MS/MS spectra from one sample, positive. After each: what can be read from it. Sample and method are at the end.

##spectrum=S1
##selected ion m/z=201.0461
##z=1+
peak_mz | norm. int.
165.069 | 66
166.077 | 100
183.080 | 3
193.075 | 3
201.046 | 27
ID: Composition C13H10Cl+; not identified further. Estimated probability 1.00. Retention 12.3 min.
Peak assignments: 165.069 C13H9+ loss of HCl; 166.077 C13H10+•; 201.046 C13H10Cl+ (precursor)

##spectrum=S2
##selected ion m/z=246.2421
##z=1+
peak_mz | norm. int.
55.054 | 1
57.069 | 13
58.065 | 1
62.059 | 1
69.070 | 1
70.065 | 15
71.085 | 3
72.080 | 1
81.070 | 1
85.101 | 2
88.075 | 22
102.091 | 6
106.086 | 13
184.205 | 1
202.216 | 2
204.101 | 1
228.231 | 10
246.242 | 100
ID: Composition C14H32NO2+; not identified further. Estimated probability 1.00. Retention 12.3 min.
Peak assignments: 57.069 C4H9+; 71.085 C5H11+; 85.101 C6H13+; 202.216 C12H28NO+ loss of C2H4O; 228.231 C14H30NO+ loss of H2O; 246.242 C14H32NO2+ (precursor)

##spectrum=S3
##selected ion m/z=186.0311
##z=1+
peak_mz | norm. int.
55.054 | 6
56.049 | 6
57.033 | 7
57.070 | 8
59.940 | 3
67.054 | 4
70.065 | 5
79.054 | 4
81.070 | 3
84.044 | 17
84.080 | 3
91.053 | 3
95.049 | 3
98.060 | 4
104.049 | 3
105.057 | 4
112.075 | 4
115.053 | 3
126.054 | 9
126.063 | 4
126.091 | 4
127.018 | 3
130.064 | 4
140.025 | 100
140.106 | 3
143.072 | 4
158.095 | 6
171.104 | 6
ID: C8H9ClNO2+; most likely C8H8ClNO2 as [M+H]+. No structure assigned. Estimated probability 0.98. Retention 12.3 min.
Structure candidates for C8H8ClNO2 [M+H]+, most likely first: 0.30 2-(4-chloroanilino)acetic acid, O=C(O)CNc1ccc(Cl)cc1; 0.70 other
Peak assignments: 55.054 C4H7+; 56.049 C3H6N+; 57.033 C3H5O+; 70.065 C4H8N+; 84.044 C4H6NO+; 98.060 C5H8NO+ loss of C3HClO; 126.054 C6H8NO2+ loss of C2HCl; 140.025 C7H7ClN+ loss of CH2O2

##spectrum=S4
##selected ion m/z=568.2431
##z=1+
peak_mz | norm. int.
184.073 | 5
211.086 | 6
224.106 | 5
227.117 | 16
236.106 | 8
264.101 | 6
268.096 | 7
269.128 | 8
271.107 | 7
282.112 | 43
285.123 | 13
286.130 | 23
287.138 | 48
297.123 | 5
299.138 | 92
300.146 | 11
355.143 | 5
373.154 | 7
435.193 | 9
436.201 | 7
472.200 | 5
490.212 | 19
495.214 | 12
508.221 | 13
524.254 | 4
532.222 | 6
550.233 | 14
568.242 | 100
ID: C33H34N3O6+; most likely C33H33N3O6 as [M+H]+. No structure assigned. Likely class: Tetrapyrroles and derivatives. Estimated probability 0.90. Retention 12.3 min.
Peak assignments: 211.086 C13H11N2O+; 224.106 C15H14NO+; 227.117 C14H15N2O+; 236.106 C16H14NO+; 264.101 C17H14NO2+; 268.096 C16H14NO3+; 269.128 C16H17N2O2+; 271.107 C15H15N2O3+; 282.112 C17H16NO3+; 285.123 C16H17N2O3+; 286.130 C16H18N2O3+•; 287.138 C16H19N2O3+; 299.138 C17H19N2O3+; 300.146 C17H20N2O3+•; 435.193 C30H27O3+; 472.200 C31H26N3O2+ loss of C2H8O4; 495.214 C32H31O5+ loss of CH3N3O; 568.242 C33H34N3O6+ (precursor)

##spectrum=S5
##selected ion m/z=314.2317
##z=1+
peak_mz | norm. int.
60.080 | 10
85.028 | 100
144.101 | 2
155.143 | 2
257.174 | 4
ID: Composition C17H32NO4+; not identified further. Likely class: Fatty Acyls. Estimated probability 1.00. Retention 12.3 min.
Peak assignments: 60.080 C3H10N+; 85.028 C4H5O2+

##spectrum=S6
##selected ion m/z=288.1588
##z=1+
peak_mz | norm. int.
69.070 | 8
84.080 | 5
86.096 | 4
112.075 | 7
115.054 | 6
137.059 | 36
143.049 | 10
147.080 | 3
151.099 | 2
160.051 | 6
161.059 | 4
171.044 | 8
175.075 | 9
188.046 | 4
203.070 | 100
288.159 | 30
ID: Composition C17H22NO3+; not identified further. Likely class: Phenols. Estimated probability 1.00. Retention 12.4 min.
Peak assignments: 69.070 C5H9+; 84.080 C5H10N+; 112.075 C6H10NO+; 115.054 C9H7+; 137.059 C8H9O2+; 143.049 C10H7O+; 161.059 C10H9O2+; 171.044 C11H7O2+; 175.075 C11H11O2+; 203.070 C12H11O3+ loss of C5H11N; 288.159 C17H22NO3+ (precursor)

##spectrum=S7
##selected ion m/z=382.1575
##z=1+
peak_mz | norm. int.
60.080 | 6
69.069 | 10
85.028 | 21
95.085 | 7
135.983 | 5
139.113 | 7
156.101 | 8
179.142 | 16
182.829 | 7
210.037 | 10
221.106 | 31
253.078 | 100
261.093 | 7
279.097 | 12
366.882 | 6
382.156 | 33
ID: C21H24N3O2S+; most likely C21H23N3O2S as [M+H]+. No structure assigned. Likely class: Benzothiazepines. Estimated probability 0.93. Retention 12.4 min.
Peak assignments: 60.080 C3H10N+; 69.069 C5H9+; 85.028 C4H5O2+; 95.085 C7H11+; 156.101 C8H14NO2+; 179.142 C12H19O+; 210.037 C13H8NS+; 221.106 C15H13N2+; 253.078 C15H13N2S+; 261.093 C15H17O2S+; 382.156 C21H24N3O2S+ (precursor)

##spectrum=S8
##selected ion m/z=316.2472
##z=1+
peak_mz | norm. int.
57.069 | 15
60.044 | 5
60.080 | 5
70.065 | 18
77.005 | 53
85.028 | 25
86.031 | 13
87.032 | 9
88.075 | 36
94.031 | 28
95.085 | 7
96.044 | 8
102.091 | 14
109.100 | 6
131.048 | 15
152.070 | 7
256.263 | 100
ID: Composition C17H34NO4+; not identified further. Estimated probability 0.93. Retention 12.4 min.
Peak assignments: 57.069 C4H9+; 85.028 C4H5O2+; 95.085 C7H11+; 109.100 C8H13+; 131.048 C9H7O+; 152.070 C8H10NO2+

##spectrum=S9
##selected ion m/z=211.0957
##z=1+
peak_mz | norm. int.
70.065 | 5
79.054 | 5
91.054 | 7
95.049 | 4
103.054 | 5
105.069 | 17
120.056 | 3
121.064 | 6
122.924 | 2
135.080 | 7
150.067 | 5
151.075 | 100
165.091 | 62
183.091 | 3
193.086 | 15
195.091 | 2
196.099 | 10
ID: C11H15O4+; most likely C11H14O4 as [M+H]+. No structure assigned. Likely class: Phenylpropanoic acids. Estimated probability 0.95. Retention 12.4 min.
Structure candidates for C11H14O4 [M+H]+, most likely first: 0.38 3-(3,5-dimethoxyphenyl)propanoic acid, COc1cc(CCC(=O)O)cc(OC)c1; 0.62 other
Peak assignments: 79.054 C6H7+; 91.054 C7H7+; 103.054 C8H7+; 105.069 C8H9+; 121.064 C8H9O+ loss of C3H6O3; 135.080 C9H11O+ loss of C2H4O3; 151.075 C9H11O2+ loss of C2H4O2; 165.091 C10H13O2+ loss of CH2O2; 193.086 C11H13O3+ loss of H2O

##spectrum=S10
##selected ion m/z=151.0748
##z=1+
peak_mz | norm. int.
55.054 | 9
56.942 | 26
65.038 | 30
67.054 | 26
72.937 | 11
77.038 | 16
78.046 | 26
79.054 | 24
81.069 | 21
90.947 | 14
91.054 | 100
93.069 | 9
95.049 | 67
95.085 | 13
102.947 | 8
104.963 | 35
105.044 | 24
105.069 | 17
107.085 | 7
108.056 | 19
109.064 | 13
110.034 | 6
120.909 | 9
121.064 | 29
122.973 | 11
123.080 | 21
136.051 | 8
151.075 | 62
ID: Composition C9H11O2+; not identified further. Estimated probability 1.00. Retention 12.4 min.
Peak assignments: 55.054 C4H7+ loss of C5H4O2; 65.038 C5H5+ loss of C4H6O2; 67.054 C5H7+ loss of C4H4O2; 77.038 C6H5+ loss of C3H6O2; 78.046 C6H6+•; 79.054 C6H7+ loss of C3H4O2; 81.069 C6H9+ loss of C3H2O2; 91.054 C7H7+ loss of C2H4O2; 93.069 C7H9+ loss of C2H2O2; 95.049 C6H7O+ loss of C3H4O; 95.085 C7H11+ loss of C2O2; 105.069 C8H9+ loss of CH2O2; 107.085 C8H11+ loss of CO2; 108.056 C7H8O+•; 109.064 C7H9O+ loss of C2H2O; 121.064 C8H9O+ loss of CH2O; 123.080 C8H11O+ loss of CO; 151.075 C9H11O2+ (precursor)

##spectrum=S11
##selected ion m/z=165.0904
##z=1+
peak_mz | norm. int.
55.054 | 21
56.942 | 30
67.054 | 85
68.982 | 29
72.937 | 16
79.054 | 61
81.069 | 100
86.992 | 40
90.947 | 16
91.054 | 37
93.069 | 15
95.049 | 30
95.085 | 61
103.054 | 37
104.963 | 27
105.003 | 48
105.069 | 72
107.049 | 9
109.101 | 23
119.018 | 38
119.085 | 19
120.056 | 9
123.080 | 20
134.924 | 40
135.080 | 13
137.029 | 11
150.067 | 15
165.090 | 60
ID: Composition C10H13O2+; not identified further. Estimated probability 0.99. Retention 12.4 min.
Peak assignments: 55.054 C4H7+; 67.054 C5H7+ loss of C5H6O2; 79.054 C6H7+ loss of C4H6O2; 81.069 C6H9+ loss of C4H4O2; 91.054 C7H7+ loss of C3H6O2; 93.069 C7H9+ loss of C3H4O2; 95.049 C6H7O+ loss of C4H6O; 95.085 C7H11+ loss of C3H2O2; 103.054 C8H7+ loss of C2H6O2; 105.069 C8H9+ loss of C2H4O2; 107.049 C7H7O+ loss of C3H6O; 109.101 C8H13+ loss of C2O2; 119.085 C9H11+ loss of CH2O2; 123.080 C8H11O+ loss of C2H2O; 135.080 C9H11O+ loss of CH2O; 150.067 C9H10O2+•; 165.090 C10H13O2+ (precursor)

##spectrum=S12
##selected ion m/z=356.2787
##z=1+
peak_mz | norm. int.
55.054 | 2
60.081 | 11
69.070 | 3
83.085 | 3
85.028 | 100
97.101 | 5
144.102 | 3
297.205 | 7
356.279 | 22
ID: Lipid: CAR 13:1 (C20H37NO4, [M+H]+). The chain is known only by its carbons and double bonds. Retention 12.4 min.
Peak assignments: 60.081 C3H10N+; 85.028 C4H5O2+; 97.101 C7H13+; 356.279 C20H38NO4+ (precursor)

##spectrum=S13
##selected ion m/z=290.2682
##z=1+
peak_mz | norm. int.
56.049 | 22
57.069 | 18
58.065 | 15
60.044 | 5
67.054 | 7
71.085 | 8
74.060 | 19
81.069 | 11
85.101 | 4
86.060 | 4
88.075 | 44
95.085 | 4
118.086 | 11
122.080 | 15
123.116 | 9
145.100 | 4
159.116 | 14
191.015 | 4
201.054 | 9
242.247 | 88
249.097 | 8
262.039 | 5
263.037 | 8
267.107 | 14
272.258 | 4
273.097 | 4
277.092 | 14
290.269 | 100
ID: Composition C16H36NO3+; not identified further. Likely class: Organonitrogen compounds. Estimated probability 0.99. Retention 12.4 min.
Structure candidates for C16H35NO3 [M+H]+, most likely first: 0.52 N,N-bis(2-hydroxyethyl)dodecan-1-amine oxide, CCCCCCCCCCCC[N+]([O-])(CCO)CCO; 0.48 other
Peak assignments: 56.049 C3H6N+; 57.069 C4H9+; 58.065 C3H8N+; 60.044 C2H6NO+; 67.054 C5H7+; 71.085 C5H11+; 74.060 C3H8NO+; 81.069 C6H9+; 85.101 C6H13+; 86.060 C4H8NO+; 88.075 C4H10NO+; 95.085 C7H11+; 118.086 C5H12NO2+; 122.080 C4H12NO3+; 123.116 C9H15+; 242.247 C15H32NO+ loss of CH4O2; 290.269 C16H36NO3+ (precursor)

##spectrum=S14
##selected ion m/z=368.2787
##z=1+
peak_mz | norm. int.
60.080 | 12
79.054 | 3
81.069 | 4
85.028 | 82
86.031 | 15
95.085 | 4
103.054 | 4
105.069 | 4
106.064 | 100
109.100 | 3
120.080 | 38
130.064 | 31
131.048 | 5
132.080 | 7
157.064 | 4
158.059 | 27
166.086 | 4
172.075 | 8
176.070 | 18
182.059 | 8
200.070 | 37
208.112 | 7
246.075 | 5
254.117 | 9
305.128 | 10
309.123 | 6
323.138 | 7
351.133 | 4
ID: Composition C21H38NO4+; not identified further. Likely class: Fatty Acyls. Estimated probability 1.00. Retention 12.4 min.
Peak assignments: 60.080 C3H10N+; 85.028 C4H5O2+; 103.054 C8H7+; 105.069 C8H9+; 106.064 C7H8N+; 120.080 C8H10N+; 130.064 C9H8N+; 131.048 C9H7O+; 132.080 C9H10N+; 158.059 C10H8NO+; 172.075 C11H10NO+; 176.070 C10H10NO2+

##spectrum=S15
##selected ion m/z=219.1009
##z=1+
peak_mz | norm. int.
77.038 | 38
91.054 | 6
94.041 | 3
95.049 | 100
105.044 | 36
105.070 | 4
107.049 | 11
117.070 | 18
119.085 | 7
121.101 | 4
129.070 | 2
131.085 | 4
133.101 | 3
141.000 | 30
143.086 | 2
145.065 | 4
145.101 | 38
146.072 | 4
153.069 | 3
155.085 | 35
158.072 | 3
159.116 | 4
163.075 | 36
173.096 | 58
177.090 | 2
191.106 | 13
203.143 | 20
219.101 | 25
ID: Composition C13H15O3+; not identified further. Estimated probability 1.00. Retention 12.4 min.
Peak assignments: 77.038 C6H5+; 91.054 C7H7+; 95.049 C6H7O+; 105.070 C8H9+; 117.070 C9H9+; 119.085 C9H11+; 145.101 C11H13+ loss of C2H2O3; 155.085 C12H11+ loss of CH2O2 + H2O; 163.075 C10H11O2+ loss of C3H4O; 173.096 C12H13O+ loss of CH2O2; 191.106 C12H15O2+ loss of CO; 219.101 C13H15O3+ (precursor)

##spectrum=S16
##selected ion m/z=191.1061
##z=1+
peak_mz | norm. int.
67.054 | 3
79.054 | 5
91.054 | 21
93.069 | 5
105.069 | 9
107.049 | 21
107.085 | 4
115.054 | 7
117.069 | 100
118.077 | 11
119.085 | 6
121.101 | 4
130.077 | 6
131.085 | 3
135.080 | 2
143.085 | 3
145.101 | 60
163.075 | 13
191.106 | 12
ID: Composition C12H15O2+; not identified further. May be an in-source fragment. Estimated probability 1.00. Retention 12.4 min.
Peak assignments: 79.054 C6H7+; 91.054 C7H7+; 93.069 C7H9+ loss of C5H6O2; 105.069 C8H9+ loss of C4H6O2; 107.049 C7H7O+ loss of C5H8O; 107.085 C8H11+ loss of C4H4O2; 115.054 C9H7+ loss of C3H8O2; 117.069 C9H9+ loss of C3H6O2; 118.077 C9H10+•; 119.085 C9H11+ loss of C3H4O2; 145.101 C11H13+ loss of CH2O2; 163.075 C10H11O2+ loss of C2H4; 191.106 C12H15O2+ (precursor)

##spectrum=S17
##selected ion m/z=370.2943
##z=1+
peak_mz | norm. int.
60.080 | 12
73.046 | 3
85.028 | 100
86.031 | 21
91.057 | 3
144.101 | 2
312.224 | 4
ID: CAR 14:1, C21H39NO4, [M+H]+; acylcarnitine by its class-specific fragments. Retention 12.4 min.
Peak assignments: 60.080 C3H10N+; 85.028 C4H5O2+

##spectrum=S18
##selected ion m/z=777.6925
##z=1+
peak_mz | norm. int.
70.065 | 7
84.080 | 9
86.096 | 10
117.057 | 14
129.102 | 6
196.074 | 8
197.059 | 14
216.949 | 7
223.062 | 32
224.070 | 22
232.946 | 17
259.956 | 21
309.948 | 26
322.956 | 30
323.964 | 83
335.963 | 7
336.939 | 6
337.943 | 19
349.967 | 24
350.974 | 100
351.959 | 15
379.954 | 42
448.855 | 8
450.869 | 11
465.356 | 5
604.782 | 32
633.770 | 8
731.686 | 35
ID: C15H11I4NO4, seen as [M+H]+. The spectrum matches Thyroxine, NC(Cc1cc(I)c(Oc2cc(I)c(O)c(I)c2)c(I)c1)C(=O)O (MSI level 2). Compound class: Organic acids and derivatives / Carboxylic acids and derivatives. Retention 12.4 min.

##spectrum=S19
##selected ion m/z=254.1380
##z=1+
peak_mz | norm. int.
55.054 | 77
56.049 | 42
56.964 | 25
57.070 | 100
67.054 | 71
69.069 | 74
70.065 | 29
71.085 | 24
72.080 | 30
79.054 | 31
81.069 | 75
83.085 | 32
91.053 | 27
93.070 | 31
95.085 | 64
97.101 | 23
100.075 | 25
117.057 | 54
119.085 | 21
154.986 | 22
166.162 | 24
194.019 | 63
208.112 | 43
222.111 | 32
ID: Composition C13H20NO4+; not identified further. Estimated probability 1.00. Retention 12.4 min.
Peak assignments: 55.054 C4H7+; 57.070 C4H9+; 67.054 C5H7+; 69.069 C5H9+; 71.085 C5H11+; 79.054 C6H7+; 81.069 C6H9+; 83.085 C6H11+; 91.053 C7H7+; 93.070 C7H9+; 95.085 C7H11+; 97.101 C7H13+; 119.085 C9H11+; 222.111 C12H16NO3+ loss of CH4O

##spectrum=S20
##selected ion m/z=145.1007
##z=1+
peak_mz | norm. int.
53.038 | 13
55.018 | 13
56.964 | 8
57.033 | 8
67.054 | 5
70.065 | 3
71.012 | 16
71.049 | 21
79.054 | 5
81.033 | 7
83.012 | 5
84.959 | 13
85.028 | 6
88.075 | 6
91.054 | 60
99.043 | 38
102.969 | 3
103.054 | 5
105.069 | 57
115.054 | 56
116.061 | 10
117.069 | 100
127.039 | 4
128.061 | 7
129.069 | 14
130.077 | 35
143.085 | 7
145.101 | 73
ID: Composition C11H13+; not identified further. Estimated probability 0.99. Retention 12.4 min.
Peak assignments: 53.038 C4H5+ loss of C7H8; 67.054 C5H7+ loss of C6H6; 79.054 C6H7+ loss of C5H6; 91.054 C7H7+ loss of C4H6; 103.054 C8H7+ loss of C3H6; 105.069 C8H9+ loss of C3H4; 115.054 C9H7+ loss of C2H6; 117.069 C9H9+ loss of C2H4; 129.069 C10H9+ loss of CH4; 130.077 C10H10+•; 145.101 C11H13+ (precursor)

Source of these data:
Sample origin: Homo sapiens
MS platform: Orbitrap Fusion Lumos
Preparation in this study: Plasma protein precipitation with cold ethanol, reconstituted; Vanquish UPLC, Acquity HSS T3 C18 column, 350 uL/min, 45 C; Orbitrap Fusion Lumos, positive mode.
Sample metadata: material: plasma (NIST SRM 1950); method: C18 HSS T3, positive mode; extract: cold ethanol protein precipitation
Data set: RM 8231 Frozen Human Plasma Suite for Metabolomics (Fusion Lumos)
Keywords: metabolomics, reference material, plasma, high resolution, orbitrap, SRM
